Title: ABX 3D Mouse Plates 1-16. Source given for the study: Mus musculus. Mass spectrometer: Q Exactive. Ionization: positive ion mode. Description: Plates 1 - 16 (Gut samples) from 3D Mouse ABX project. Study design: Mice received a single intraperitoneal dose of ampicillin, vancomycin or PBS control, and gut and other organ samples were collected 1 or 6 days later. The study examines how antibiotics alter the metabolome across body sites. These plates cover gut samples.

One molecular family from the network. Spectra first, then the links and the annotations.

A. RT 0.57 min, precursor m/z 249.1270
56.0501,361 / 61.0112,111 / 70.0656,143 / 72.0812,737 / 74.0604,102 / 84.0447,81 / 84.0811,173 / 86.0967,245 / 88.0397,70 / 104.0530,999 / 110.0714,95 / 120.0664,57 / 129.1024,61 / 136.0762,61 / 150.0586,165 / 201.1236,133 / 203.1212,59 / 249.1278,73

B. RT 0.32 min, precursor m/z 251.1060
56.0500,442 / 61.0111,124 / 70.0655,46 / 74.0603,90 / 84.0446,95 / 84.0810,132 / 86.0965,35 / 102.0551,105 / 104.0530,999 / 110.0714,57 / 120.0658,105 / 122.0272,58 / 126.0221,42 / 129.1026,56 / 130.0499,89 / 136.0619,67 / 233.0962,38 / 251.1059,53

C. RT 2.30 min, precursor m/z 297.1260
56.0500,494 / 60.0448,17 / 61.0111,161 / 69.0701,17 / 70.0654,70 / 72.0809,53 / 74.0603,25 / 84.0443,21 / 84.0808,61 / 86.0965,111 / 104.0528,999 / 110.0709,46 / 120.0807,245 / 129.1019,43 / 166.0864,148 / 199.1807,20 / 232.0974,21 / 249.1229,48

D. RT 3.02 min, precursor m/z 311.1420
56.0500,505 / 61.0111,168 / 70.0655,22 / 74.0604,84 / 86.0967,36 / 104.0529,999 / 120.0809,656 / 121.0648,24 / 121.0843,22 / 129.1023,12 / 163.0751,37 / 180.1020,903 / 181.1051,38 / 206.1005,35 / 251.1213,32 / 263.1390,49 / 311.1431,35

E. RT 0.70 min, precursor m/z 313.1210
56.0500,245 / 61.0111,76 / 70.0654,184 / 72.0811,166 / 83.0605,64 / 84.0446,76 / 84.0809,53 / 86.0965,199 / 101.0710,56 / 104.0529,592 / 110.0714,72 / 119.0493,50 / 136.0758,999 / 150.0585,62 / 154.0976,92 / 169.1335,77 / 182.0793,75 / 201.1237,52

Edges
A to C: +47.9990, +C4
A to E: +63.9940, +C4O
A to B: +1.9790, +O -CH2
C to D: +14.0160, +CH2

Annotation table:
A: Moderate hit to met-val, C(=O)(O)C(NC(=O)C(N)CCSC)C(C)C; C10H20N2O3S as [M+H]+. The formula is firmer than the structure.
C: Neutral formula C14H20N2O3S ([M+H]+); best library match H-Met-Phe-OH, SMILES C(=O)(NC(Cc1ccccc1)C(=O)O)C(N)CCSC.
E: C14H21N2O4S+; most likely C14H20N2O4S as [M+H]+. No structure assigned.
B: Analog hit: met-val | CSCCC(N)C(=O)NC(C(=O)O)C(C)C | [M+H]+ | delta +1.9793 | +O -CH2. So [M+H]+ of C9H18N2O4S. Treat the relationship as a lead only.
D: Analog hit: H-Met-Phe-OH | CSCCC(N)C(=O)NC(Cc1ccccc1)C(=O)O | [M+H]+ | delta +14.0157 | +CH2. So [M+H]+ of C15H22N2O3S. Probably one more CH2 (methylated form or homolog); the site is not known. The formula is firmer than the structure.
